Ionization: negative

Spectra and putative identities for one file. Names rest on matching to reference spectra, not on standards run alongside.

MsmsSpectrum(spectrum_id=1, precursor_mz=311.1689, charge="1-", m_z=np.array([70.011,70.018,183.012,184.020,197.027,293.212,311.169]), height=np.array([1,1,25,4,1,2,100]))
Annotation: Likely formula C17H28O3S ([M-H]-, ion C17H27O3S-). Likely class: Benzene and substituted derivatives.
Peak formulas, by exact mass: 311.169 = precursor | 184.020 = C8H8O3S-• | 183.012 = C8H7O3S-
Structure candidates for C17H28O3S [M-H]-, most likely first: 4-undecan-3-ylbenzenesulfonic acid, CCCCCCCCC(CC)c1ccc(S(=O)(=O)O)cc1: 0.13 | 4-undecan-6-ylbenzenesulfonic acid, CCCCCC(CCCCC)c1ccc(S(=O)(=O)O)cc1: 0.11 | C11-LAS, CCCCCCC(CCCC)c1ccc(S(=O)(=O)O)cc1: 0.07 | 4-undecan-2-ylbenzenesulfonic acid, CCCCCCCCCC(C)c1ccc(S(=O)(=O)O)cc1: 0.07 | something else: 0.62

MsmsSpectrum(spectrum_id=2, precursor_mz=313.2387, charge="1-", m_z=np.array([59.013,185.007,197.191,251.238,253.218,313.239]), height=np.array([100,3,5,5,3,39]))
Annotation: Likely formula C18H34O4 ([M-H]-, ion C18H33O4-).
Peak formulas, by exact mass: 313.239 = precursor | 251.238 = C17H31O- | 197.191 = C13H25O- | 59.013 = C2H3O2-
Structure candidates for C18H34O4 [M-H]-, most likely first: Penicitide A, CC(O)CCC(C)CC(C)CCCCC1CC(O)CC(=O)O1: 0.10 | something else: 0.90

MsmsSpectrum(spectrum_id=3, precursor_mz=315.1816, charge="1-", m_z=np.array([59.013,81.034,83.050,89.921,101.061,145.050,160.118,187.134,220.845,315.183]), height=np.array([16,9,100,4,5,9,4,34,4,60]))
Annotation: Likely formula C16H28O6 ([M-H]-, ion C16H27O6-).
Peak formulas, by exact mass: 315.183 = precursor | 187.134 = C10H19O3- | 145.050 = C6H9O4- | 101.061 = C5H9O2- | 83.050 = C5H7O- | 81.034 = C5H5O- | 59.013 = C2H3O2-
Structure candidates for C16H28O6 [M-H]-, most likely first: O=C(O)CCCCCCCCCOC(=O)CCCCC(=O)O (in silico): 0.16 | something else: 0.84

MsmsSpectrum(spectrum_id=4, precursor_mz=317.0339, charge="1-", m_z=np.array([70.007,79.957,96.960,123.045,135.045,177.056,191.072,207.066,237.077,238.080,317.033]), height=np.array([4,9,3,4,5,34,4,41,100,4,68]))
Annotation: Likely formula C12H14O8S ([M-H]-, ion C12H13O8S-).
Peak formulas, by exact mass: 317.033 = precursor | 237.077 = C12H13O5- | 207.066 = C11H11O4- | 177.056 = C10H9O3- | 135.045 = C8H7O2-

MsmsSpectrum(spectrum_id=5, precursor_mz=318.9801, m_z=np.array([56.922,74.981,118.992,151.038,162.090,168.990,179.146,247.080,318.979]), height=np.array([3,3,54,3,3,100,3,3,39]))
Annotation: Not annotated.

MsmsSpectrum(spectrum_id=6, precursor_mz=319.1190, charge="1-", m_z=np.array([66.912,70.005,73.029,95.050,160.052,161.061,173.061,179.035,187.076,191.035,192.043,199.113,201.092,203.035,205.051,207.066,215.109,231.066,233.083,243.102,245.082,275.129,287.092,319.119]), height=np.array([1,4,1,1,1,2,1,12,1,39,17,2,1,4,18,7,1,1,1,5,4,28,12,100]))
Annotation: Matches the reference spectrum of mycophenolic acid. Formula C17H20O6, ion [M-H]-, structure COc1c(C)c2c(c(O)c1CC=C(C)CCC(=O)O)C(=O)OC2.
Peak formulas, by exact mass: 319.119 = precursor | 287.092 = C16H15O5- | 275.129 = C16H19O4- | 245.082 = C14H13O4- (piece *C(C)=CCc1c(O)c2c(c(C)c1OC)COC2=O) | 243.102 = C15H15O3- | 233.083 = C13H13O4- | 215.109 = C14H15O2- | 207.066 = C11H11O4- (piece *Cc1c(O)c2c(c(C)c1OC)COC2=O) | 205.051 = C11H9O4- (piece *Cc1c(O)c2c(c(C)c1OC)COC2=O) | 203.035 = C11H7O4- | 199.113 = C14H15O- | 192.043 = C10H8O4-• | 191.035 = C10H7O4- (piece *c1c(O)c2c(c(C)c1OC)COC2=O) | 179.035 = C9H7O4- | 173.061 = C11H9O2-

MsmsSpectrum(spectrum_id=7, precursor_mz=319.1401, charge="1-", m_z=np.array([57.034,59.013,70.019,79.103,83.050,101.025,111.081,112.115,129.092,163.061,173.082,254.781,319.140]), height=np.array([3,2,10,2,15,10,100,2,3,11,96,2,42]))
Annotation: Likely formula C14H24O8 ([M-H]-, ion C14H23O8-).
Peak formulas, by exact mass: 319.140 = precursor | 173.082 = C8H13O4- | 163.061 = C6H11O5- | 111.081 = C7H11O- | 101.025 = C4H5O3- | 83.050 = C5H7O-

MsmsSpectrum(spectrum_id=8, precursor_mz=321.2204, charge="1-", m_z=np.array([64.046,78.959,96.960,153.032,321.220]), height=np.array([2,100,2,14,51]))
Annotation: Likely formula C16H35O4P ([M-H]-, ion C16H34O4P-).
Peak formulas, by exact mass: 321.220 = precursor | 153.032 = C4H10O4P- | 78.959 = O3P-
Structure candidates for C16H35O4P [M-H]-, most likely first: hexadecyl dihydrogen phosphate, CCCCCCCCCCCCCCCCOP(=O)(O)O: 0.15 | Bis(2-ethylhexyl) phosphate, CCCCC(CC)COP(=O)(O)OCC(CC)CCCC: 0.08 | 14-methylpentadecyl dihydrogen phosphate, CC(C)CCCCCCCCCCCCCOP(=O)(O)O: 0.03 | something else: 0.74

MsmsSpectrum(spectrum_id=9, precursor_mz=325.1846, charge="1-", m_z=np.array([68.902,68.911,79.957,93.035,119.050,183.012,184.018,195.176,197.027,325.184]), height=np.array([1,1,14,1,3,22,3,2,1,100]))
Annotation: Likely formula C18H30O3S ([M-H]-, ion C18H29O3S-). Likely class: Benzene and substituted derivatives.
Peak formulas, by exact mass: 325.184 = precursor | 195.176 = C13H23O- | 183.012 = C8H7O3S- | 119.050 = C8H7O-
Structure candidates for C18H30O3S [M-H]-, most likely first: 4-dodecan-3-ylbenzenesulfonic acid, CCCCCCCCCC(CC)c1ccc(S(=O)(=O)O)cc1: 0.14 | 2-dodecan-3-ylbenzenesulfonic acid, CCCCCCCCCC(CC)c1ccccc1S(=O)(=O)O: 0.05 | 4-dodecan-2-ylbenzenesulfonic acid, CCCCCCCCCCC(C)c1ccc(S(=O)(=O)O)cc1: 0.05 | something else: 0.76

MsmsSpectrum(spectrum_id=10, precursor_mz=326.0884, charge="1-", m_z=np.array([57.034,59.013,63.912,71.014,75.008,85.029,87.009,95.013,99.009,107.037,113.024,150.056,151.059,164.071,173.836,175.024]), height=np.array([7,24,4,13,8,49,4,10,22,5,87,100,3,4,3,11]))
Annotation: [M-H]- of Acetaminophen glucuronide (C14H17NO8); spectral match. CC(=O)Nc1ccc(OC2OC(C(=O)O)C(O)C(O)C2O)cc1 Regioisomers cannot be ruled out by MS2.
Peak formulas, by exact mass: 175.024 = C6H7O6- | 150.056 = C8H8NO2- | 113.024 = C5H5O3- | 99.009 = C4H3O3- | 95.013 = C5H3O2- | 87.009 = C3H3O3- | 85.029 = C4H5O2- | 75.008 = C2H3O3- | 71.014 = C3H3O2- | 59.013 = C2H3O2- | 57.034 = C3H5O-

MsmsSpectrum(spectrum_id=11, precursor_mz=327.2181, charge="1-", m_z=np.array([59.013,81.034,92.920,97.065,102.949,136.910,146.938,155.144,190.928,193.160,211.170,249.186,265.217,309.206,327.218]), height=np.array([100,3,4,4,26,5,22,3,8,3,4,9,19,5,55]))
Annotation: Likely formula C18H32O5 ([M-H]-, ion C18H31O5-).
Peak formulas, by exact mass: 327.218 = precursor | 265.217 = C17H29O2- | 249.186 = C16H25O2- | 211.170 = C13H23O2- | 59.013 = C2H3O2-

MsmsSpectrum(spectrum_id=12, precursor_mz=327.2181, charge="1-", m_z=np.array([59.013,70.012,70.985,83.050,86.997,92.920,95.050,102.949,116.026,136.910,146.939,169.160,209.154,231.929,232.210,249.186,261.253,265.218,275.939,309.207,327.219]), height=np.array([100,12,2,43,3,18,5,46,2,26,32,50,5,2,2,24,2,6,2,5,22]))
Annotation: Likely formula C18H32O5 ([M-H]-, ion C18H31O5-).
Peak formulas, by exact mass: 327.219 = precursor | 309.207 = C18H29O4- | 265.218 = C17H29O2- | 249.186 = C16H25O2- | 209.154 = C13H21O2- | 169.160 = C11H21O- | 95.050 = C6H7O- | 83.050 = C5H7O- | 59.013 = C2H3O2-

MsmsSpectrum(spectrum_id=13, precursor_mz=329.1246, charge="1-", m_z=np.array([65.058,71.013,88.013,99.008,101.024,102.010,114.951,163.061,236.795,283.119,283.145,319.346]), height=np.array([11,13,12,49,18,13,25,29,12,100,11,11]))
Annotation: The ion is C15H21O8-.
Peak formulas, by exact mass: 283.119 = C14H19O6- | 163.061 = C6H11O5- | 101.024 = C4H5O3- | 99.008 = C4H3O3- | 71.013 = C3H3O2-

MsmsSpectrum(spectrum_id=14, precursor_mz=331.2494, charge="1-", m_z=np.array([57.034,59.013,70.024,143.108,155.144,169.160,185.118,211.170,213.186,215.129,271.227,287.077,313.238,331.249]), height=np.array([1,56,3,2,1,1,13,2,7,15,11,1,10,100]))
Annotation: The ion is C18H35O5-. Likely class: Fatty Acyls.
Peak formulas, by exact mass: 331.249 = precursor | 313.238 = C18H33O4- | 271.227 = C16H31O3- | 215.129 = C11H19O4- | 213.186 = C13H25O2- | 185.118 = C10H17O3- | 143.108 = C8H15O2- | 59.013 = C2H3O2-

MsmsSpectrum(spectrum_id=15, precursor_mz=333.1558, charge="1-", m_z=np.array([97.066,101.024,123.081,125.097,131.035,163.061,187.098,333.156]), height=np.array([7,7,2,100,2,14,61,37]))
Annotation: The ion is C15H25O8-.
Peak formulas, by exact mass: 333.156 = precursor | 187.098 = C9H15O4- | 163.061 = C6H11O5- | 125.097 = C8H13O- | 101.024 = C4H5O3- | 97.066 = C6H9O-

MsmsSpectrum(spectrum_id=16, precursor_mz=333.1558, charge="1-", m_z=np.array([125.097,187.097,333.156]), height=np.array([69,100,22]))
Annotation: Likely formula C15H26O8 ([M-H]-, ion C15H25O8-).
Peak formulas, by exact mass: 333.156 = precursor | 187.097 = C9H15O4- | 125.097 = C8H13O-
Structure candidates for C15H26O8 [M-H]-, most likely first: O=C(O)CCCCCCCC(=O)OCC(O)C1OCC(O)C1O (in silico): 0.18 | O=C(O)CCCCCCCC(=O)OC(CO)C1OCC(O)C1O (in silico): 0.03 | something else: 0.79

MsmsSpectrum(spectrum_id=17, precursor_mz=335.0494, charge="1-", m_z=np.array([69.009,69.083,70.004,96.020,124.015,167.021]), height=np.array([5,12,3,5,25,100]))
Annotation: The ion is C10H7N8O6-.
Peak formulas, by exact mass: 167.021 = C5H3N4O3- | 124.015 = C4H2N3O2- | 96.020 = C3H2N3O- | 69.009 = C2HN2O-

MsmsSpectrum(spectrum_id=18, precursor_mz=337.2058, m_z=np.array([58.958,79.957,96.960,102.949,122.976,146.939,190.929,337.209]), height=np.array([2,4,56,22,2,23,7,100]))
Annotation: Not annotated.

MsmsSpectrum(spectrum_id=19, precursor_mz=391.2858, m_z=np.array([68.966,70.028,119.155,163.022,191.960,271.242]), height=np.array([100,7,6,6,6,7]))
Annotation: Unassigned.

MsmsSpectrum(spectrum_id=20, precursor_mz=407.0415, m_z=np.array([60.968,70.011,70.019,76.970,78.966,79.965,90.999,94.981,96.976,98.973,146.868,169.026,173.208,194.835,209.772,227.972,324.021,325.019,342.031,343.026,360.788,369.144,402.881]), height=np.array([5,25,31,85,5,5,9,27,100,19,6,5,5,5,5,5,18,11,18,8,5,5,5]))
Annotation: No confident match or formula.

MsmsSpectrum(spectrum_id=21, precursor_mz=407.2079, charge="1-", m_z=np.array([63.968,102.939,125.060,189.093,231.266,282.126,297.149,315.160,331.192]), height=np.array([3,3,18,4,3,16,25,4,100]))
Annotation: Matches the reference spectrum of Hydrocortisone. Formula C21H30O5, ion [M+HCOO]-, structure CC12CCC(=O)C=C1CCC1C2C(O)CC2(C)C1CCC2(O)C(=O)CO.
Peak formulas, by exact mass: 331.192 = C20H27O4- (piece *C(=O)C1(O)CCC2C3CCC4=CC(=O)CCC4(C)C3C(O)CC21C) | 315.160 = C19H23O4- | 297.149 = C19H21O3- | 189.093 = C12H13O2- | 125.060 = C7H9O2-

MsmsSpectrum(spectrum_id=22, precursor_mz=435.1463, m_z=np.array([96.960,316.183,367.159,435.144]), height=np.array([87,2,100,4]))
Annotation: No confident match or formula.
